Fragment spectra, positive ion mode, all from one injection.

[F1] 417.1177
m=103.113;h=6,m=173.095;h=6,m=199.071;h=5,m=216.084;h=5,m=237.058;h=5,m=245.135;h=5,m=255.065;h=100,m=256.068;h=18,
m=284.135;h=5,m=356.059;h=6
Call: Ion C21H21O9+, likely [M+H]+ of C21H20O9; structure open. Likely class: Flavonoids. Elutes at 162 s.
Candidates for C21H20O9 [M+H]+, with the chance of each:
0.25 Daidzin, O=c1c(-c2ccc(O)cc2)coc2cc(OC3OC(CO)C(O)C(O)C3O)ccc12
0.75 other
Fragment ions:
m/z 255.065 C15H11O4+
m/z 237.058 C8H13O8+
m/z 173.095 C12H13O+

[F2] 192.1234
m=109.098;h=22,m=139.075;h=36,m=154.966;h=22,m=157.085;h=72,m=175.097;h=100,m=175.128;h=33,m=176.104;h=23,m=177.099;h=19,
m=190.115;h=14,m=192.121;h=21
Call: The ion is C8H18NO4+. Elutes at 165 s.
Candidates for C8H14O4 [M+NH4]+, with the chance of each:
0.30 Suberic acid, O=C(O)CCCCCCC(=O)O
0.70 other
Fragment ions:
m/z 175.097 C8H15O4+ (loss of NH3)
m/z 157.085 C8H13O3+ (loss of H2O + NH3)
m/z 139.075 C8H11O2+ (loss of 2 H2O + NH3)

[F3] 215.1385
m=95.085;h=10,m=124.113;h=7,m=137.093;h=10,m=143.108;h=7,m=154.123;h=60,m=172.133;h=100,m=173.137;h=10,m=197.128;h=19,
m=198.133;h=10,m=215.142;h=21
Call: Ion C10H19N2O3+, likely [M+H]+ of C10H18N2O3; structure open. Elutes at 160 s.
Candidates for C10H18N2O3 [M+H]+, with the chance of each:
0.37 Dethiobiotin, CC1NC(=O)NC1CCCCCC(=O)O
0.16 2-[1-[(carbamoylamino)methyl]cyclohexyl]acetic acid, NC(=O)NCC1(CC(=O)O)CCCCC1
0.47 other
Fragment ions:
m/z 197.128 C10H17N2O2+ (loss of H2O)
m/z 172.133 C9H18NO2+ (loss of HNCO)
m/z 154.123 C9H16NO+ (loss of CH3NO2)
m/z 137.093 C4H13N2O3+ (loss of C6H6)
m/z 124.113 C8H14N+ (loss of C2H5NO3)
m/z 95.085 C7H11+

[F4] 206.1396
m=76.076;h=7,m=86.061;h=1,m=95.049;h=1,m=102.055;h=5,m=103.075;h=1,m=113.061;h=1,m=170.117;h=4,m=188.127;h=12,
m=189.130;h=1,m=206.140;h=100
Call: Putatively Dexpanthenol (C9H19NO4, [M+H]+): CC(C)(CO)C(O)C(=O)NCCCO Regioisomers cannot be ruled out by MS2. Belongs to Fatty Acyls. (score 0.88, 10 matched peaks). Elutes at 56 s.
Fragment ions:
m/z 206.140 precursor
m/z 188.127 C9H18NO3+ (loss of H2O)
m/z 170.117 C9H16NO2+ (loss of 2 H2O)
m/z 113.061 C6H9O2+ (loss of C3H11NO2)
m/z 103.075 C5H11O2+ (*C(O)C(C)(C)CO)
m/z 102.055 C4H8NO2+ (*C(=O)NCCCO)
m/z 95.049 C6H7O+
m/z 86.061 C4H8NO+
m/z 76.076 C3H10NO+

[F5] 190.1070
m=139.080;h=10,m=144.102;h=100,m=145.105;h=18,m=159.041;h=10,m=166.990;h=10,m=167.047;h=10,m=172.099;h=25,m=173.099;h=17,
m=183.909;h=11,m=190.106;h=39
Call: The ion is C8H16NO4+. Likely class: Carboxylic acids and derivatives. Elutes at 130 s.
Fragment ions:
m/z 190.106 precursor
m/z 144.102 C7H14NO2+ (loss of CH2O2)

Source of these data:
Sample origin: Homo sapiens
Mass spectrometer: maXis
Treatment: common beauty products applied
Time: week 5.5
Clinical group: healthy
Material: skin swab, Face
Method: C18 positive ESI, maXis Q-TOF
Title: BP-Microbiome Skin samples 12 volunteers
